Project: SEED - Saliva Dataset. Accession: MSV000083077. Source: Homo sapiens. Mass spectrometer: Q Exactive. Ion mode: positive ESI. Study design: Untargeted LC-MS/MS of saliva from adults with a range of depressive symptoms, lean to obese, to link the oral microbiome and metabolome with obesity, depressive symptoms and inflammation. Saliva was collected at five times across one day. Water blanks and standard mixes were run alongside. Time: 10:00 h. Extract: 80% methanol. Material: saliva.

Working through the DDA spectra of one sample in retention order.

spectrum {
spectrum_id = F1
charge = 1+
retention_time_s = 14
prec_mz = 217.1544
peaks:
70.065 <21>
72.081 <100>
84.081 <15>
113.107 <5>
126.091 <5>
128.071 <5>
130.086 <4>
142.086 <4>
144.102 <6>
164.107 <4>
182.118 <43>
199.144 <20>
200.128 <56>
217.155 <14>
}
C10H21N2O3+; most likely C10H20N2O3 as [M+H]+. No structure assigned.
Fragment ions: m/z 70.065 C4H8N+; m/z 72.081 C4H10N+; m/z 84.081 C5H10N+; m/z 113.107 C6H13N2+; m/z 126.091 C7H12NO+; m/z 128.071 C6H10NO2+; m/z 130.086 C6H12NO2+; m/z 144.102 C7H14NO2+; m/z 164.107 C10H14NO+; m/z 182.118 C10H16NO2+; m/z 199.144 C10H19N2O2+; m/z 200.128 C10H18NO3+; m/z 217.155 C10H21N2O3+ precursor

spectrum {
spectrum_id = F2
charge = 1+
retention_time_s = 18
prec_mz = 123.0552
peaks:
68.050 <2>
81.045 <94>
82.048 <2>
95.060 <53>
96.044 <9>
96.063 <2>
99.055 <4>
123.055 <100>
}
Ion formula C6H7N2O+; adduct and structure open. Class: Azoles.
Fragment ions: m/z 81.045 C4H5N2+; m/z 95.060 C5H7N2+; m/z 96.044 C5H6NO+; m/z 123.055 C6H7N2O+ precursor

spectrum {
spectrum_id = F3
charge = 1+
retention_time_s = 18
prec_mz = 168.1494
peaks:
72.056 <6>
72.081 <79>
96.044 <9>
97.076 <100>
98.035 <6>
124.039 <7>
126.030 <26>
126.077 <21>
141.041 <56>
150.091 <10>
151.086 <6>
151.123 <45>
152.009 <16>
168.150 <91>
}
C9H18N3+; most likely C9H17N3 as [M+H]+. No structure assigned.
Fragment ions: m/z 72.081 C4H10N+; m/z 97.076 C5H9N2+; m/z 151.123 C9H15N2+; m/z 168.150 C9H18N3+ precursor

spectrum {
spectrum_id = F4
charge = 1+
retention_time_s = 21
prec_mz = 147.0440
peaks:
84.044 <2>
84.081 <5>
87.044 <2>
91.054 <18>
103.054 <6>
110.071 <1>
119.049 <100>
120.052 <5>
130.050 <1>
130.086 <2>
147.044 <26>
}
Ion formula C9H7O2+; adduct and structure open. Possibly formed in the source.
Fragment ions: m/z 91.054 C7H7+; m/z 103.054 C8H7+; m/z 119.049 C8H7O+; m/z 147.044 C9H7O2+ precursor

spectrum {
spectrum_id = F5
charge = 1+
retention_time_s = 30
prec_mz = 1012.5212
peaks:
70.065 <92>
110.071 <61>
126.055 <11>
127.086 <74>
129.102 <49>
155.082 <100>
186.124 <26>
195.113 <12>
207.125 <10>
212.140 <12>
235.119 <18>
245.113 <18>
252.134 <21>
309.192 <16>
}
Ion formula C46H70N13O13+; adduct and structure open.
Fragment ions: m/z 70.065 C4H8N+; m/z 110.071 C5H8N3+; m/z 126.055 C6H8NO2+; m/z 127.086 C6H11N2O+; m/z 129.102 C6H13N2O+; m/z 155.082 C7H11N2O2+; m/z 186.124 C8H16N3O2+; m/z 195.113 C10H15N2O2+; m/z 207.125 C10H15N4O+; m/z 212.140 C10H18N3O2+; m/z 235.119 C11H15N4O2+; m/z 245.113 C10H17N2O5+; m/z 252.134 C12H18N3O3+; m/z 309.192 C15H25N4O3+

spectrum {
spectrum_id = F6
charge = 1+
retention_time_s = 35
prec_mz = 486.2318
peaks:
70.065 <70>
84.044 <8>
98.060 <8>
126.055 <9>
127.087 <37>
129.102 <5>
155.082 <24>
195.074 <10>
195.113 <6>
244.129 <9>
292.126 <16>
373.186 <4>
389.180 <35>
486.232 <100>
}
C22H33N5NaO6+; most likely C22H33N5O6 as [M+Na]+. No structure assigned. Class: Polypeptides.
Fragment ions: m/z 70.065 C4H8N+; m/z 84.044 C4H6NO+; m/z 98.060 C5H8NO+; m/z 126.055 C6H8NO2+; m/z 127.087 C6H11N2O+; m/z 129.102 C6H13N2O+; m/z 155.082 C7H11N2O2+; m/z 195.074 C7H12N2NaO3+; m/z 195.113 C10H15N2O2+; m/z 244.129 C10H18N3O4+; m/z 292.126 C12H19N3NaO4+; m/z 373.186 C17H26N4NaO4+; m/z 389.180 C17H26N4NaO5+; m/z 486.232 C22H33N5NaO6+ precursor
Ranked candidates for C22H33N5O6 [M+Na]+: 0.43 NCC(=O)N1CCCC1C(=O)N1CCCC1C(=O)N1CCCC1C(=O)N1CCCC1C(=O)O; 0.57 not listed

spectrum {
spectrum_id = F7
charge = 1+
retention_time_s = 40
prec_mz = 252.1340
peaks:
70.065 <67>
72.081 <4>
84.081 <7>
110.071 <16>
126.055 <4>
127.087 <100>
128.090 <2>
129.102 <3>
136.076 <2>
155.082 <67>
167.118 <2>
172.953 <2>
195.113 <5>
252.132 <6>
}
Tentative composition C12H18N3O3+.
Fragment ions: m/z 70.065 C4H8N+; m/z 72.081 C4H10N+; m/z 84.081 C5H10N+; m/z 110.071 C5H8N3+; m/z 127.087 C6H11N2O+; m/z 155.082 C7H11N2O2+; m/z 195.113 C10H15N2O2+; m/z 252.132 C12H18N3O3+ precursor

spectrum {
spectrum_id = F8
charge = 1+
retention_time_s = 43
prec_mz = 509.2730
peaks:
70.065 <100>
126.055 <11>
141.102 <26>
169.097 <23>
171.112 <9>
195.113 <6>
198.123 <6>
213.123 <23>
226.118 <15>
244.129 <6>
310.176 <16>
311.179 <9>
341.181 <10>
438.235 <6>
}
C23H37N6O7+; most likely C23H36N6O7 as [M+H]+. No structure assigned. Class: Polypeptides.
Fragment ions: m/z 70.065 C4H8N+; m/z 126.055 C6H8NO2+; m/z 141.102 C7H13N2O+; m/z 169.097 C8H13N2O2+; m/z 171.112 C8H15N2O2+; m/z 195.113 C10H15N2O2+; m/z 213.123 C10H17N2O3+; m/z 226.118 C10H16N3O3+; m/z 244.129 C10H18N3O4+; m/z 310.176 C15H24N3O4+; m/z 438.235 C20H32N5O6+
Ranked candidates for C23H36N6O7 [M+H]+: 0.22 CC(N)C(=O)N1CCCC1C(=O)N1CCCC1C(=O)NC(CCC(N)=O)C(=O)N1CCCC1C(=O)O (in silico); 0.78 not listed

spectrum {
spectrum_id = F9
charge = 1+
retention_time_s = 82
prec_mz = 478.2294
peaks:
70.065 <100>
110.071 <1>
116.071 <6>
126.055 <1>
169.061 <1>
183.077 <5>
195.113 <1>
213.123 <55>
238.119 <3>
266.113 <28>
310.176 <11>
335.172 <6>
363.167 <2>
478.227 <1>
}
C22H32N5O7+; most likely C22H31N5O7 as [M+H]+. No structure assigned.
Fragment ions: m/z 70.065 C4H8N+; m/z 116.071 C5H10NO2+; m/z 183.077 C8H11N2O3+; m/z 213.123 C10H17N2O3+; m/z 266.113 C12H16N3O4+; m/z 310.176 C15H24N3O4+; m/z 335.172 C16H23N4O4+; m/z 478.227 C22H32N5O7+ precursor
Ranked candidates for C22H31N5O7 [M+H]+: 0.20 O=C1CCC(C(=O)NCC(=O)N2CCCC2C(=O)N2CCCC2C(=O)N2CCCC2C(=O)O)N1 (in silico); 0.80 not listed

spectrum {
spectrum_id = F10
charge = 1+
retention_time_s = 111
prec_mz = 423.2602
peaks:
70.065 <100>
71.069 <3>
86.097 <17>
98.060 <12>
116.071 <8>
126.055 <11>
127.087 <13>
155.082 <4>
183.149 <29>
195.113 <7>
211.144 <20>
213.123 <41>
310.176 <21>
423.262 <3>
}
C21H35N4O5+; most likely C21H34N4O5 as [M+H]+. No structure assigned. Class: Polypeptides.
Fragment ions: m/z 70.065 C4H8N+; m/z 86.097 C5H12N+; m/z 98.060 C5H8NO+; m/z 116.071 C5H10NO2+; m/z 126.055 C6H8NO2+; m/z 127.087 C6H11N2O+; m/z 183.149 C10H19N2O+; m/z 195.113 C10H15N2O2+; m/z 211.144 C11H19N2O2+; m/z 213.123 C10H17N2O3+; m/z 310.176 C15H24N3O4+; m/z 423.262 C21H35N4O5+ precursor
Ranked candidates for C21H34N4O5 [M+H]+: 0.12 CC(C)CC(N)C(=O)N1CCCC1C(=O)N1CCCC1C(=O)N1CCCC1C(=O)O (in silico); 0.09 CCC(C)C(N)C(=O)N1CCCC1C(=O)N1CCCC1C(=O)N1CCCC1C(=O)O (in silico); 0.79 not listed

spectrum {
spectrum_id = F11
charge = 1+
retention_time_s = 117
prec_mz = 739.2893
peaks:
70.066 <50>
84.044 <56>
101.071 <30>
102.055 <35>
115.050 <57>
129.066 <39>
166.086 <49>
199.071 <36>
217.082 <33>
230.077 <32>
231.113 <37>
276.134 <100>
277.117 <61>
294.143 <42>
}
C30H43N8O14+; most likely C30H42N8O14 as [M+H]+. No structure assigned.
Fragment ions: m/z 70.066 C4H8N+; m/z 84.044 C4H6NO+; m/z 101.071 C4H9N2O+; m/z 102.055 C4H8NO2+; m/z 115.050 C4H7N2O2+; m/z 129.066 C5H9N2O2+; m/z 166.086 C9H12NO2+; m/z 199.071 C8H11N2O4+; m/z 217.082 C8H13N2O5+; m/z 230.077 C8H12N3O5+; m/z 231.113 C13H15N2O2+; m/z 276.134 C14H18N3O3+; m/z 277.117 C12H15N5O3+•; m/z 294.143 C12H18N6O3+•

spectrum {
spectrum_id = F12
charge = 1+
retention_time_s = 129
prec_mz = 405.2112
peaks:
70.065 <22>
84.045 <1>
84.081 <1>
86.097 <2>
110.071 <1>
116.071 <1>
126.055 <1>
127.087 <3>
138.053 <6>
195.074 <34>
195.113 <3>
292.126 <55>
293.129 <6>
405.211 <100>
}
C18H30N4NaO5+; most likely C18H30N4O5 as [M+Na]+. No structure assigned. Class: Polypeptides.
Fragment ions: m/z 70.065 C4H8N+; m/z 86.097 C5H12N+; m/z 127.087 C6H11N2O+; m/z 138.053 C5H9NNaO2+; m/z 195.074 C7H12N2NaO3+; m/z 195.113 C10H15N2O2+; m/z 292.126 C12H19N3NaO4+; m/z 405.211 C18H30N4NaO5+ precursor
Ranked candidates for C18H30N4O5 [M+Na]+: 0.09 CC(C)CC(NC(=O)C1CCCN1C(=O)C1CCCN1C(=O)CN)C(=O)O (in silico); 0.07 CCC(C)C(NC(=O)C1CCCN1C(=O)C1CCCN1C(=O)CN)C(=O)O (in silico); 0.84 not listed
